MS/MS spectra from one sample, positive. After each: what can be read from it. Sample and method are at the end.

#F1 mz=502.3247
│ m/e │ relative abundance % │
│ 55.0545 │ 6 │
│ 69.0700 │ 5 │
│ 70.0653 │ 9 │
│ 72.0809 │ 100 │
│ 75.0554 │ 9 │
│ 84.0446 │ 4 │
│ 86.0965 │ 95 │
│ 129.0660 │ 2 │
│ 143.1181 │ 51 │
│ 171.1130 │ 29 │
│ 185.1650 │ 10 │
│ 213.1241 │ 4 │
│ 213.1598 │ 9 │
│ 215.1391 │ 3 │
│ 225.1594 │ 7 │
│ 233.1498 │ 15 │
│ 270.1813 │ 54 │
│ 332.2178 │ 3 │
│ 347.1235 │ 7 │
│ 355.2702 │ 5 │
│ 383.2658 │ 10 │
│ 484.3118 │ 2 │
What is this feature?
Ion C23H44N5O7+, likely [M+H]+ of C23H43N5O7; structure open. Confidence 0.98. Observed at 4.0 min.
Annotated peaks: 55.0545 = C4H7+; 69.0700 = C5H9+; 70.0653 = C4H8N+; 72.0809 = C4H10N+; 75.0554 = C2H7N2O+; 84.0446 = C4H6NO+; 86.0965 = C5H12N+; 143.1181 = C7H15N2O+; 171.1130 = C8H15N2O2+; 185.1650 = C10H21N2O+; 213.1598 = C11H21N2O2+; 225.1594 = C12H21N2O2+; 233.1498 = C10H21N2O4+; 270.1813 = C13H24N3O3+; 355.2702 = C18H35N4O3+; 383.2658 = C19H35N4O4+

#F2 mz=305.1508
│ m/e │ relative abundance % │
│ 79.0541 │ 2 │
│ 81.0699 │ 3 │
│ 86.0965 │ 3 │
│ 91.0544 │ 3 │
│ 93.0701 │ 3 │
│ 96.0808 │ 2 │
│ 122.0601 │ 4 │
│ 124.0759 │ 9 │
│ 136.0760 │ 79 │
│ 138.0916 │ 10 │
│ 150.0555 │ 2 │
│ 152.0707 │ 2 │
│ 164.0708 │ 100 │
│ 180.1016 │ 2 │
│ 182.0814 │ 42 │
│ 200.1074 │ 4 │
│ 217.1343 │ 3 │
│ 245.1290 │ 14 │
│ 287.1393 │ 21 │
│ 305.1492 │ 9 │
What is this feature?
Ion formula C16H21N2O4+; adduct and structure open. Confidence 0.99. Observed at 4.1 min.
Annotated peaks: 124.0759 = C7H10NO+; 136.0760 = C8H10NO+; 138.0916 = C8H12NO+; 164.0708 = C9H10NO2+; 182.0814 = C9H12NO3+; 200.1074 = C13H14NO+; 245.1290 = C14H17N2O2+; 287.1393 = C16H19N2O3+; 305.1492 = precursor

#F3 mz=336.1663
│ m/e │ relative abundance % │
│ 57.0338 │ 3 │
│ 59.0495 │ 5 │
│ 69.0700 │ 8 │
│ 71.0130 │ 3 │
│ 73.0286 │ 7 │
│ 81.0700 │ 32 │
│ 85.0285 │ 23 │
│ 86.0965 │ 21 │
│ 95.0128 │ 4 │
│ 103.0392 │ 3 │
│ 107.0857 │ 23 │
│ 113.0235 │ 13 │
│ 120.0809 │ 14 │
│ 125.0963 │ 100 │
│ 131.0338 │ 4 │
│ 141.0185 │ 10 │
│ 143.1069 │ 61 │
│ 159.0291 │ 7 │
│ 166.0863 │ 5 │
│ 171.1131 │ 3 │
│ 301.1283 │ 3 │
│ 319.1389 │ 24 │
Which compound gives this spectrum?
Ion formula C14H26NO8+; adduct and structure open. Confidence 1.00. Observed at 4.1 min.
Annotated peaks: 59.0495 = C3H7O+; 69.0700 = C5H9+; 73.0286 = C3H5O2+; 81.0700 = C6H9+; 85.0285 = C4H5O2+; 107.0857 = C8H11+; 113.0235 = C5H5O3+; 125.0963 = C8H13O+; 141.0185 = C6H5O4+; 143.1069 = C8H15O2+; 159.0291 = C6H7O5+; 166.0863 = C9H12NO2+; 319.1389 = C14H23O8+

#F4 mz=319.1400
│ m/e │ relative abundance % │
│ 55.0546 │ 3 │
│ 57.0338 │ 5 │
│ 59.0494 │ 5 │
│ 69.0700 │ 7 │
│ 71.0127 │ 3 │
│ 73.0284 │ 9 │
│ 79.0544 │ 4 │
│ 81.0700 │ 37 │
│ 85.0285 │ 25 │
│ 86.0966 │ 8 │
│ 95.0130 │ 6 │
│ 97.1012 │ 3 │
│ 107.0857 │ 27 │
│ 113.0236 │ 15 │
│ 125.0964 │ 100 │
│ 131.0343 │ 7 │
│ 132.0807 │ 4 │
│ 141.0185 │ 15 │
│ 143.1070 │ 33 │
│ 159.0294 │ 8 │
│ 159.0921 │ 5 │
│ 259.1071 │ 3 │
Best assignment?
Ion formula C14H23O8+; adduct and structure open. Confidence 0.99. Observed at 4.1 min.
Annotated peaks: 57.0338 = C3H5O+; 59.0494 = C3H7O+; 69.0700 = C5H9+; 73.0284 = C3H5O2+; 81.0700 = C6H9+; 85.0285 = C4H5O2+; 95.0130 = C5H3O2+; 107.0857 = C8H11+; 113.0236 = C5H5O3+; 125.0964 = C8H13O+; 131.0343 = C5H7O4+; 141.0185 = C6H5O4+; 143.1070 = C8H15O2+; 159.0294 = C6H7O5+

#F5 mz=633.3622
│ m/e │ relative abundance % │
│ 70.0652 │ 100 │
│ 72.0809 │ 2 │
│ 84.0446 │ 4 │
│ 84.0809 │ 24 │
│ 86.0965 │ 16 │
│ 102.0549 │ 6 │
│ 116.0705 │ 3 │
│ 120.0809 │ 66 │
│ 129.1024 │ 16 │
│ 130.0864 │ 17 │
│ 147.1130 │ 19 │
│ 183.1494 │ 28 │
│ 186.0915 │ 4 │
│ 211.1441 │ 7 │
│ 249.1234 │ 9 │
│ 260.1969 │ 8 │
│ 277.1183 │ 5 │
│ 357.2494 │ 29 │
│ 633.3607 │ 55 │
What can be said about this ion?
Ion C31H49N6O8+, likely [M+H]+ of C31H48N6O8; structure open. Confidence 1.00. Observed at 3.6 min.
Ranked candidates for C31H48N6O8 [M+H]+: CCC(C)C(NC(=O)C1CCCN1C(=O)C(CCC(=O)O)NC(=O)C(N)Cc1ccccc1)C(=O)NC(CCCCN)C(=O)O (in silico): 12%; CCC(C)C(NC(=O)C1CCCN1C(=O)C(Cc1ccccc1)NC(=O)C(N)CCC(=O)O)C(=O)NC(CCCCN)C(=O)O (in silico): 8%; none of these: 80%
Annotated peaks: 70.0652 = C4H8N+; 84.0809 = C5H10N+; 86.0965 = C5H12N+; 102.0549 = C4H8NO2+; 120.0809 = C8H10N+; 129.1024 = C6H13N2O+; 130.0864 = C6H12NO2+; 147.1130 = C6H15N2O2+; 183.1494 = C10H19N2O+; 186.0915 = C12H12NO+; 211.1441 = C11H19N2O2+; 249.1234 = C13H17N2O3+; 260.1969 = C12H26N3O3+; 277.1183 = C14H17N2O4+; 357.2494 = C17H33N4O4+; 633.3607 = precursor

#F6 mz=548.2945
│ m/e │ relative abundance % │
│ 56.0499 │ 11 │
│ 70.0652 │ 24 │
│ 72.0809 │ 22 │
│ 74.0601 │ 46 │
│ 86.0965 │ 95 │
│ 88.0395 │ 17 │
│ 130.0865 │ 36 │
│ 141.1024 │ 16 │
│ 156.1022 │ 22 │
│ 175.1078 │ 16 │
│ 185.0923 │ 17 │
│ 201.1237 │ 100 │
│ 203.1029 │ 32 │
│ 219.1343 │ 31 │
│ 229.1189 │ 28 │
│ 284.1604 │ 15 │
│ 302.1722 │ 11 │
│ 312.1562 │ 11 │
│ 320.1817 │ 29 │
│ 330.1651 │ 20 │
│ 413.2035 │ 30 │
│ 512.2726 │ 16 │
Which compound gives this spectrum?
Ion C23H42N5O10+, likely [M+H]+ of C23H41N5O10; structure open. Confidence 0.95. Observed at 3.7 min.
Annotated peaks: 56.0499 = C3H6N+; 70.0652 = C4H8N+; 72.0809 = C4H10N+; 74.0601 = C3H8NO+; 86.0965 = C5H12N+; 88.0395 = C3H6NO2+; 130.0865 = C6H12NO2+; 141.1024 = C7H13N2O+; 156.1022 = C8H14NO2+; 175.1078 = C7H15N2O3+; 185.0923 = C8H13N2O3+; 201.1237 = C9H17N2O3+; 203.1029 = C8H15N2O4+; 219.1343 = C9H19N2O4+; 229.1189 = C10H17N2O4+; 284.1604 = C13H22N3O4+; 302.1722 = C13H24N3O5+; 312.1562 = C14H22N3O5+; 320.1817 = C13H26N3O6+; 330.1651 = C14H24N3O6+; 413.2035 = C18H29N4O7+; 512.2726 = C23H38N5O8+

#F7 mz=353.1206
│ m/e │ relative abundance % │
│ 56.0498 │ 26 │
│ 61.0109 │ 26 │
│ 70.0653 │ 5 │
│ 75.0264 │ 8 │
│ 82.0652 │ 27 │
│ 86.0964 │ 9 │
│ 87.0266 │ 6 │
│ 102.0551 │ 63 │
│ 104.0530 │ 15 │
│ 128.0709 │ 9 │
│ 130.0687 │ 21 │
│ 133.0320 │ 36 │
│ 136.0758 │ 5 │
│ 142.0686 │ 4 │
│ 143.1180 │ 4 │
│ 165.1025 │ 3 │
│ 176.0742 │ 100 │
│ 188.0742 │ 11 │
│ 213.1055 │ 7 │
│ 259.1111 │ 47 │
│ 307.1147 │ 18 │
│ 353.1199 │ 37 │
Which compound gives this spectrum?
Ion C13H25N2O5S2+, likely [M+H]+ of C13H24N2O5S2; structure open. Class: Carboxylic acids and derivatives. Confidence 0.98. Observed at 3.6 min.
Ranked candidates for C13H24N2O5S2 [M+H]+: CSCCC(NC(=O)C(C)NC(CCSC)C(=O)O)C(=O)O (in silico): 8%; CSCCC(NC(=O)C(CCSC)NC(=O)C(C)O)C(=O)O (in silico): 6%; none of these: 86%
Annotated peaks: 56.0498 = C3H6N+; 61.0109 = C2H5S+; 70.0653 = C4H8N+; 75.0264 = C3H7S+; 82.0652 = C5H8N+; 86.0964 = C5H12N+; 87.0266 = C4H7S+; 102.0551 = C4H8NO2+; 104.0530 = C4H10NS+; 128.0709 = C6H10NO2+; 130.0687 = C6H12NS+; 133.0320 = C5H9O2S+; 136.0758 = C8H10NO+; 142.0686 = C7H12NS+; 176.0742 = C7H14NO2S+; 188.0742 = C8H14NO2S+; 213.1055 = C10H17N2OS+; 259.1111 = C11H19N2O3S+; 307.1147 = C12H23N2O3S2+; 353.1199 = precursor

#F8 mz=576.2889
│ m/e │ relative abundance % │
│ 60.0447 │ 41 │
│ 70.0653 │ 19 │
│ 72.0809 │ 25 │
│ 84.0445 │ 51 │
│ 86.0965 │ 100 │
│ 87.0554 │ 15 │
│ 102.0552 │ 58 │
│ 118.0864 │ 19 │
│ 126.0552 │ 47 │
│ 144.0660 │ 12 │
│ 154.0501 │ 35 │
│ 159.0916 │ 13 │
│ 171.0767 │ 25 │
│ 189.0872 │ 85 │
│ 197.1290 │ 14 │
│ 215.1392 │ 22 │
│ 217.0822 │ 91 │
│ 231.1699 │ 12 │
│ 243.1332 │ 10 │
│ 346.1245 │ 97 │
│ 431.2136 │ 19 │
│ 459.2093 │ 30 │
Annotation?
Ion C24H42N5O11+, likely [M+H]+ of C24H41N5O11; structure open. Confidence 0.95. Observed at 3.8 min.
Annotated peaks: 60.0447 = C2H6NO+; 70.0653 = C4H8N+; 72.0809 = C4H10N+; 84.0445 = C4H6NO+; 86.0965 = C5H12N+; 87.0554 = C3H7N2O+; 102.0552 = C4H8NO2+; 118.0864 = C5H12NO2+; 126.0552 = C6H8NO2+; 144.0660 = C6H10NO3+; 154.0501 = C7H8NO3+; 159.0916 = C10H11N2+; 171.0767 = C7H11N2O3+; 189.0872 = C7H13N2O4+; 197.1290 = C10H17N2O2+; 215.1392 = C10H19N2O3+; 217.0822 = C8H13N2O5+; 231.1699 = C11H23N2O3+; 243.1332 = C9H17N5O3+•; 346.1245 = C13H20N3O8+; 431.2136 = C18H31N4O8+; 459.2093 = C19H31N4O9+

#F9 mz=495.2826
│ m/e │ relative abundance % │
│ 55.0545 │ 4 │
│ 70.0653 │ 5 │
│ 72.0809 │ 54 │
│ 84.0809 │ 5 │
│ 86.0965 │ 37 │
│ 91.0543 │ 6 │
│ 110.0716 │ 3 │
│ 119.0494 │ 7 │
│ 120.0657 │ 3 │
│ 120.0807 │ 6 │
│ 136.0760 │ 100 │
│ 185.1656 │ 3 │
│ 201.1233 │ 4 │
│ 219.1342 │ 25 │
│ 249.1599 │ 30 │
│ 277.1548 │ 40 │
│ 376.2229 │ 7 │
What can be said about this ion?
Ion C24H39N4O7+, likely [M+H]+ of C24H38N4O7; structure open. Confidence 0.99. Observed at 3.8 min.
Annotated peaks: 55.0545 = C4H7+; 70.0653 = C4H8N+; 72.0809 = C4H10N+; 84.0809 = C5H10N+; 86.0965 = C5H12N+; 91.0543 = C7H7+; 119.0494 = C8H7O+; 120.0807 = C8H10N+; 136.0760 = C8H10NO+; 201.1233 = C9H17N2O3+; 219.1342 = C9H19N2O4+; 249.1599 = C14H21N2O2+; 277.1548 = C15H21N2O3+; 376.2229 = C20H30N3O4+

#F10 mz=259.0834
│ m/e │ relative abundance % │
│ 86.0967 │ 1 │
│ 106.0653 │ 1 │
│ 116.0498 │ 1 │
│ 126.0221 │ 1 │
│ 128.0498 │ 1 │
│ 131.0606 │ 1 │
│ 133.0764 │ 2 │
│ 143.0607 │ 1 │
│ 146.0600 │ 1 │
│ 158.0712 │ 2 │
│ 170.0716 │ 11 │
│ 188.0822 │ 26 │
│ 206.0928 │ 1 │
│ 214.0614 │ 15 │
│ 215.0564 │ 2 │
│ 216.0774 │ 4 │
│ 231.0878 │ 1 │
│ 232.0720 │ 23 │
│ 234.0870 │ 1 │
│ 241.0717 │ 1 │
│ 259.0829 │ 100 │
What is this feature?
Ion C12H11N4O3+, likely [M+H]+ of C12H10N4O3; structure open. Confidence 0.96. Observed at 3.5 min.
Ranked candidates for C12H10N4O3 [M+H]+: 11-hydroxylumichrome, Cc1cc2nc3[nH]c(=O)[nH]c(=O)c3nc2cc1CO: 30%; 8-(hydroxymethyl)-7-methyl-1H-benzo[g]pteridine-2,4-dione, Cc1cc2nc3c(=O)[nH]c(=O)nc-3[nH]c2cc1CO (in silico): 6%; none of these: 64%
Annotated peaks: 128.0498 = C9H6N+; 131.0606 = C8H7N2+; 133.0764 = C8H9N2+; 158.0712 = C9H8N3+; 170.0716 = C10H8N3+; 188.0822 = C10H10N3O+; 214.0614 = C11H8N3O2+; 215.0564 = C10H7N4O2+; 216.0774 = C11H10N3O2+; 232.0720 = C11H10N3O3+; 259.0829 = precursor

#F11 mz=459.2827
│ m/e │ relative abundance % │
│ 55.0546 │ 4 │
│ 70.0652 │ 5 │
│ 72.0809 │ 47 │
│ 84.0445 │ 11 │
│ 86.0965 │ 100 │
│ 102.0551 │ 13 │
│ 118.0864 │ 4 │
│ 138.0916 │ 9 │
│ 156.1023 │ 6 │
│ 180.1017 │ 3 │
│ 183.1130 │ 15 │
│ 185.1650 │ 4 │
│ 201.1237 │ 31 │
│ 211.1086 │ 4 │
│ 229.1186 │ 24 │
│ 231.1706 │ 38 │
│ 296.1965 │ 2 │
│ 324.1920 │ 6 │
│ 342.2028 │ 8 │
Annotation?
Ion C21H39N4O7+, likely [M+H]+ of C21H38N4O7; structure open. Class: Polypeptides. Confidence 0.98. Observed at 4.0 min.
Ranked candidates for C21H38N4O7 [M+H]+: CC(C)CC(NC(=O)C(NC(=O)C(N)CCC(=O)O)C(C)C)C(=O)NC(C(=O)O)C(C)C (in silico): 16%; none of these: 84%
Annotated peaks: 70.0652 = C4H8N+; 72.0809 = C4H10N+; 84.0445 = C4H6NO+; 86.0965 = C5H12N+; 102.0551 = C4H8NO2+; 118.0864 = C5H12NO2+; 138.0916 = C8H12NO+; 156.1023 = C8H14NO2+; 183.1130 = C9H15N2O2+; 201.1237 = C9H17N2O3+; 229.1186 = C10H17N2O4+; 231.1706 = C11H23N2O3+; 324.1920 = C16H26N3O4+; 342.2028 = C16H28N3O5+

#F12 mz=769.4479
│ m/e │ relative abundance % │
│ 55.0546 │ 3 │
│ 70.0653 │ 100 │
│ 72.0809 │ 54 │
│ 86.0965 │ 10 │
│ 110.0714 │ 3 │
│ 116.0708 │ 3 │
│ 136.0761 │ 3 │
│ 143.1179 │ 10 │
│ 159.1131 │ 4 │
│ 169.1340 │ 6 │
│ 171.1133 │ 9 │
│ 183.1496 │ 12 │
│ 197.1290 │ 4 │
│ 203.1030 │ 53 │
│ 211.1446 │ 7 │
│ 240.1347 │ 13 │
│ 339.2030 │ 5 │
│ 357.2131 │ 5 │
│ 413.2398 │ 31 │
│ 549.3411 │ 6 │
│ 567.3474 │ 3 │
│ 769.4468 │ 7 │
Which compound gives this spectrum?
Ion C35H61N8O11+, likely [M+H]+ of C35H60N8O11; structure open. Confidence 0.91. Observed at 4.1 min.
Annotated peaks: 70.0653 = C4H8N+; 72.0809 = C4H10N+; 86.0965 = C5H12N+; 143.1179 = C7H15N2O+; 159.1131 = C7H15N2O2+; 169.1340 = C9H17N2O+; 171.1133 = C8H15N2O2+; 183.1496 = C10H19N2O+; 197.1290 = C10H17N2O2+; 203.1030 = C8H15N2O4+; 211.1446 = C11H19N2O2+; 240.1347 = C11H18N3O3+; 769.4468 = precursor

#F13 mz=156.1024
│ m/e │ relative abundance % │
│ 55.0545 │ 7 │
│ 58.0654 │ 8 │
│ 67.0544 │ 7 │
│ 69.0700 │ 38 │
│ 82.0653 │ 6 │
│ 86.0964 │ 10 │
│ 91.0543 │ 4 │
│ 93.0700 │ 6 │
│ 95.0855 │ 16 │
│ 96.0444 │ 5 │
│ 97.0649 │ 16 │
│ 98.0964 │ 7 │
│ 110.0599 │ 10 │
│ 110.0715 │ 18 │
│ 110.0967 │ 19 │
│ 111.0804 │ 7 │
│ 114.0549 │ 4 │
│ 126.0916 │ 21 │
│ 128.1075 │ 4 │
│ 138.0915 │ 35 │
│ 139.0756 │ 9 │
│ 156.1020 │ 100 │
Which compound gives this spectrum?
Ion formula C8H14NO2+; adduct and structure open. Confidence 0.99. Observed at 3.6 min.
Annotated peaks: 55.0545 = C4H7+; 58.0654 = C3H8N+; 67.0544 = C5H7+; 69.0700 = C5H9+; 82.0653 = C5H8N+; 86.0964 = C5H12N+; 91.0543 = C7H7+; 93.0700 = C7H9+; 95.0855 = C7H11+; 96.0444 = C5H6NO+; 97.0649 = C6H9O+; 98.0964 = C6H12N+; 110.0599 = C6H8NO+; 110.0967 = C7H12N+; 111.0804 = C7H11O+; 114.0549 = C5H8NO2+; 126.0916 = C7H12NO+; 128.1075 = C7H14NO+; 138.0915 = C8H12NO+; 139.0756 = C8H11O2+; 156.1020 = precursor

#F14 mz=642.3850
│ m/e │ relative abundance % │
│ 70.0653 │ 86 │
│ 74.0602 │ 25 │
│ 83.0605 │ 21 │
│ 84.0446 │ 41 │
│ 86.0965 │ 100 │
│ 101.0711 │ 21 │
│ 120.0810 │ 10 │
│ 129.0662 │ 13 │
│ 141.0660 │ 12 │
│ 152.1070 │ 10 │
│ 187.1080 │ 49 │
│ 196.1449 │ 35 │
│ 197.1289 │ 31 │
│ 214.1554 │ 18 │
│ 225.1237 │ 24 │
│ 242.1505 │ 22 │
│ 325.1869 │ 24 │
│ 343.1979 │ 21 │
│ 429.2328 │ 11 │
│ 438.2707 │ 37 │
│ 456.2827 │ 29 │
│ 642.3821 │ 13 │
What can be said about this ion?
Ion C29H52N7O9+, likely [M+H]+ of C29H51N7O9; structure open. Confidence 0.97. Observed at 4.2 min.
Annotated peaks: 70.0653 = C4H8N+; 74.0602 = C3H8NO+; 83.0605 = C4H7N2+; 84.0446 = C4H6NO+; 86.0965 = C5H12N+; 101.0711 = C4H9N2O+; 120.0810 = C8H10N+; 129.0662 = C5H9N2O2+; 141.0660 = C6H9N2O2+; 152.1070 = C9H14NO+; 187.1080 = C8H15N2O3+; 196.1449 = C10H18N3O+; 197.1289 = C10H17N2O2+; 214.1554 = C10H20N3O2+; 225.1237 = C11H17N2O3+; 242.1505 = C11H20N3O3+; 429.2328 = C14H33N6O9+; 456.2827 = C21H38N5O6+; 642.3821 = precursor

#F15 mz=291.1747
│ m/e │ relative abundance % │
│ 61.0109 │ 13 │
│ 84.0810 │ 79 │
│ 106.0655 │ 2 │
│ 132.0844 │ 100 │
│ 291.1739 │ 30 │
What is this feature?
Ion C13H27N2O3S+, likely [M+H]+ of C13H26N2O3S; structure open. Confidence 0.99. Observed at 3.7 min.
Annotated peaks: 61.0109 = C2H5S+; 84.0810 = C5H10N+; 132.0844 = C6H14NS+; 291.1739 = precursor

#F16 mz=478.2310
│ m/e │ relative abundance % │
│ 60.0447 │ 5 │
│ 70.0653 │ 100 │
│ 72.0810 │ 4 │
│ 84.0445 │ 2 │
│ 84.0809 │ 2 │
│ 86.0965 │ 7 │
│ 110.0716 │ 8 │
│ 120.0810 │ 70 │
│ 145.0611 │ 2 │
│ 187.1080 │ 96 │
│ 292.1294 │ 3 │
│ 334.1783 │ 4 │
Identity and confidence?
Ion C22H32N5O7+, likely [M+H]+ of C22H31N5O7; structure open. Class: Polypeptides. Confidence 0.94. Observed at 3.7 min.
Ranked candidates for C22H31N5O7 [M+H]+: CC(NC(=O)C1CCCN1C(=O)C(Cc1ccccc1)NC(=O)C(CO)NC(=O)CN)C(=O)O (in silico): 10%; none of these: 90%
Annotated peaks: 60.0447 = C2H6NO+; 70.0653 = C4H8N+; 86.0965 = C5H12N+; 110.0716 = C5H8N3+; 120.0810 = C8H10N+; 187.1080 = C8H15N2O3+

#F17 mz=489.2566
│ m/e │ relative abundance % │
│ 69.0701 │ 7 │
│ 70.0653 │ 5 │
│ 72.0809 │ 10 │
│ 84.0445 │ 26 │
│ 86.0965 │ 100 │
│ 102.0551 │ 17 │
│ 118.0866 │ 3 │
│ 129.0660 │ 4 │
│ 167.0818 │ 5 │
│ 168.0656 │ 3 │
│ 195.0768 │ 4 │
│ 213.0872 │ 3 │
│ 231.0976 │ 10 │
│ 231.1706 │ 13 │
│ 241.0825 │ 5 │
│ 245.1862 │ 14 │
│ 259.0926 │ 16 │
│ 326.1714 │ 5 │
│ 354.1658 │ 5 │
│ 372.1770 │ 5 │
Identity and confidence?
Ion C21H37N4O9+, likely [M+H]+ of C21H36N4O9; structure open. Confidence 0.96. Observed at 3.7 min.
Annotated peaks: 69.0701 = C5H9+; 70.0653 = C4H8N+; 72.0809 = C4H10N+; 84.0445 = C4H6NO+; 86.0965 = C5H12N+; 102.0551 = C4H8NO2+; 129.0660 = C5H9N2O2+; 167.0818 = C8H11N2O2+; 231.0976 = C9H15N2O5+; 231.1706 = C11H23N2O3+; 241.0825 = C10H13N2O5+; 245.1862 = C12H25N2O3+; 259.0926 = C10H15N2O6+; 326.1714 = C15H24N3O5+; 354.1658 = C16H24N3O6+; 372.1770 = C16H26N3O7+

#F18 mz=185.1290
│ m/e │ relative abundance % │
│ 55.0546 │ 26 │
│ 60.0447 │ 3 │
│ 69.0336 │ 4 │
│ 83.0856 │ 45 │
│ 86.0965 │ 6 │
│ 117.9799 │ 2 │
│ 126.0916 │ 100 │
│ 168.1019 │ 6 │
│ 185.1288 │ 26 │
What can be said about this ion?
Ion formula C9H17N2O2+; adduct and structure open. Confidence 0.94. Observed at 3.6 min.
Annotated peaks: 55.0546 = C4H7+; 83.0856 = C6H11+; 86.0965 = C5H12N+; 126.0916 = C7H12NO+; 168.1019 = C9H14NO2+; 185.1288 = precursor

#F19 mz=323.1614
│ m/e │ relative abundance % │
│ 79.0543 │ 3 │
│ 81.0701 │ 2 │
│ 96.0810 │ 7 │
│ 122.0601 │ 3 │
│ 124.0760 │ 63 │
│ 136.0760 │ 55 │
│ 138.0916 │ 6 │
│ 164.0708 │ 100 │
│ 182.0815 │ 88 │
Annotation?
Ion formula probably C16H23N2O5+. Confidence 0.51. Observed at 4.1 min.
Annotated peaks: 96.0810 = C6H10N+; 124.0760 = C7H10NO+; 136.0760 = C8H10NO+; 138.0916 = C8H12NO+; 164.0708 = C9H10NO2+; 182.0815 = C9H12NO3+

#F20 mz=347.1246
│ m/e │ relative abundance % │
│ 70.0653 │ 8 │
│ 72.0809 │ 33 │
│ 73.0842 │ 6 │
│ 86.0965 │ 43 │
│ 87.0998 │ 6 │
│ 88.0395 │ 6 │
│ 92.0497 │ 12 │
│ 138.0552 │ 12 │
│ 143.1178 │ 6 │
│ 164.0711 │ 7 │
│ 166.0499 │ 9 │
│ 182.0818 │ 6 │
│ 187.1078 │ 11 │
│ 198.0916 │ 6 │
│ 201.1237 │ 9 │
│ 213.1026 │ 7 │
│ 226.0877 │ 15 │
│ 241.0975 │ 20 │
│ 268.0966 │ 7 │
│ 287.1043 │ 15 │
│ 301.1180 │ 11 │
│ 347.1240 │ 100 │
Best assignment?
Ion formula C17H19N2O6+; adduct and structure open. Confidence 0.91. Observed at 3.7 min.
Annotated peaks: 70.0653 = C4H8N+; 72.0809 = C4H10N+; 86.0965 = C5H12N+; 88.0395 = C3H6NO2+; 92.0497 = C6H6N+; 138.0552 = C7H8NO2+; 164.0711 = C9H10NO2+; 166.0499 = C8H8NO3+; 182.0818 = C9H12NO3+; 198.0916 = C13H12NO+; 213.1026 = C13H13N2O+; 241.0975 = C14H13N2O2+; 268.0966 = C16H14NO3+; 301.1180 = C16H17N2O4+; 347.1240 = precursor

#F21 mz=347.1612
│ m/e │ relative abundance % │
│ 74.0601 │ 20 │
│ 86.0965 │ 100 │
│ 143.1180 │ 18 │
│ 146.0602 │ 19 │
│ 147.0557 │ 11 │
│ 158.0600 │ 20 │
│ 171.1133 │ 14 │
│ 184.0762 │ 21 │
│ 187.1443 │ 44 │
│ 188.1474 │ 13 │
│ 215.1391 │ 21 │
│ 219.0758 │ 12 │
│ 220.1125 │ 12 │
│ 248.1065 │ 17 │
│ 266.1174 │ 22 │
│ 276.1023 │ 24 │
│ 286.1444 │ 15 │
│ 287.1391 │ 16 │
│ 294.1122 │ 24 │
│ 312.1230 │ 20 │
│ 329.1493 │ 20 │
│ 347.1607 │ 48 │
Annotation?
Ion C18H23N2O5+, likely [M+H]+ of C18H22N2O5; structure open. Confidence 0.76. Observed at 4.0 min.
Annotated peaks: 74.0601 = C3H8NO+; 86.0965 = C5H12N+; 143.1180 = C7H15N2O+; 146.0602 = C9H8NO+; 147.0557 = C8H7N2O+; 158.0600 = C10H8NO+; 171.1133 = C8H15N2O2+; 184.0762 = C12H10NO+; 215.1391 = C10H19N2O3+; 219.0758 = C11H11N2O3+; 220.1125 = C16H14N+; 248.1065 = C17H14NO+; 266.1174 = C17H16NO2+; 276.1023 = C18H14NO2+; 286.1444 = C17H20NO3+; 287.1391 = C16H19N2O3+; 294.1122 = C18H16NO3+; 312.1230 = C18H18NO4+; 329.1493 = C18H21N2O4+; 347.1607 = precursor

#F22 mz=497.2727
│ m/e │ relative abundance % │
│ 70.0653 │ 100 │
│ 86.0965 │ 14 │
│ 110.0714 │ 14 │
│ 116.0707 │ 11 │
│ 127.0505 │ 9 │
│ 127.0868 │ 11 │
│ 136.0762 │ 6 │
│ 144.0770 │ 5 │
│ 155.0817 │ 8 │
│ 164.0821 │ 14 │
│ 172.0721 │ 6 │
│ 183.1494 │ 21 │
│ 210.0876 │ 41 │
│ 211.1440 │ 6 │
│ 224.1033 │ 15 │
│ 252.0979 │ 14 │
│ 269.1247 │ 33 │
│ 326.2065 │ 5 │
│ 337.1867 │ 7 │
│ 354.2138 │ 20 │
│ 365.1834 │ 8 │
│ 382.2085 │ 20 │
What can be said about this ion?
Ion C22H37N6O7+, likely [M+H]+ of C22H36N6O7; structure open. Confidence 1.00. Observed at 3.8 min.
Annotated peaks: 70.0653 = C4H8N+; 86.0965 = C5H12N+; 110.0714 = C5H8N3+; 116.0707 = C5H10NO2+; 127.0505 = C5H7N2O2+; 127.0868 = C6H11N2O+; 136.0762 = C8H10NO+; 144.0770 = C5H10N3O2+; 155.0817 = C7H11N2O2+; 164.0821 = C8H10N3O+; 172.0721 = C6H10N3O3+; 183.1494 = C10H19N2O+; 210.0876 = C9H12N3O3+; 211.1440 = C11H19N2O2+; 224.1033 = C10H14N3O3+; 252.0979 = C11H14N3O4+; 269.1247 = C11H17N4O4+; 337.1867 = C16H25N4O4+; 354.2138 = C16H28N5O4+; 365.1834 = C17H25N4O5+; 382.2085 = C17H28N5O5+

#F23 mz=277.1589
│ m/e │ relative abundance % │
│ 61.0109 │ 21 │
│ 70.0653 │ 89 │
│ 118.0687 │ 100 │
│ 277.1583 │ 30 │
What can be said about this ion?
Ion C12H25N2O3S+, likely [M+H]+ of C12H24N2O3S; structure open. Confidence 0.99. Observed at 3.7 min.
Annotated peaks: 61.0109 = C2H5S+; 70.0653 = C4H8N+; 118.0687 = C5H12NS+; 277.1583 = precursor

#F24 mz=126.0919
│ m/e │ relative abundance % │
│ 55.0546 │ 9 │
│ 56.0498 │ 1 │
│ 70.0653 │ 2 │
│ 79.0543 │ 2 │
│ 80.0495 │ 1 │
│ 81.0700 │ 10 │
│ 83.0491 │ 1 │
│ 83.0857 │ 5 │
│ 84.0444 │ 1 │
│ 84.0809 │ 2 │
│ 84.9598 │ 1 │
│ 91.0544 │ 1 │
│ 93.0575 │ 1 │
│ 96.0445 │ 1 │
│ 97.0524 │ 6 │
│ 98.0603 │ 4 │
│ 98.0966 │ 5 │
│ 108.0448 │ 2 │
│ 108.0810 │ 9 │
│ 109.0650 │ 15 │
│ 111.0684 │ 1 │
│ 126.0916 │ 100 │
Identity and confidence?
Ion formula C7H12NO+; adduct and structure open. Confidence 1.00. Observed at 4.0 min.
Annotated peaks: 55.0546 = C4H7+; 56.0498 = C3H6N+; 70.0653 = C4H8N+; 79.0543 = C6H7+; 80.0495 = C5H6N+; 81.0700 = C6H9+; 83.0491 = C5H7O+; 83.0857 = C6H11+; 84.0444 = C4H6NO+; 84.0809 = C5H10N+; 91.0544 = C7H7+; 96.0445 = C5H6NO+; 98.0603 = C5H8NO+; 98.0966 = C6H12N+; 108.0810 = C7H10N+; 109.0650 = C7H9O+; 126.0916 = precursor

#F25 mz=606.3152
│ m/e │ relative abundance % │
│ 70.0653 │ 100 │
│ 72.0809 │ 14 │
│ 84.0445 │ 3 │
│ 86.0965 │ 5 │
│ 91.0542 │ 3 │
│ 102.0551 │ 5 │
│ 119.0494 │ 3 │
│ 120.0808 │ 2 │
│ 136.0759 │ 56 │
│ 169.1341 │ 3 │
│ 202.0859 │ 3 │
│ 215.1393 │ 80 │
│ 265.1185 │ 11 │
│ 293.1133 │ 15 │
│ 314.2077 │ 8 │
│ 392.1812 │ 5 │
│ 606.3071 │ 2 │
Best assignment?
Ion C29H44N5O9+, likely [M+H]+ of C29H43N5O9; structure open. Class: Polypeptides. Confidence 0.97. Observed at 4.0 min.
Ranked candidates for C29H43N5O9 [M+H]+: CC(C)C(NC(=O)C1CCCN1C(=O)C(NC(=O)C(CCC(=O)O)NC(=O)C(N)Cc1ccc(O)cc1)C(C)C)C(=O)O (in silico): 20%; none of these: 80%
Annotated peaks: 70.0653 = C4H8N+; 72.0809 = C4H10N+; 86.0965 = C5H12N+; 102.0551 = C4H8NO2+; 136.0759 = C8H10NO+; 215.1393 = C10H19N2O3+; 265.1185 = C13H17N2O4+; 293.1133 = C14H17N2O5+; 314.2077 = C15H28N3O4+; 392.1812 = C19H26N3O6+; 606.3071 = precursor

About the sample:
Organism: Mus musculus
Instrument: Q Exactive
Dataset: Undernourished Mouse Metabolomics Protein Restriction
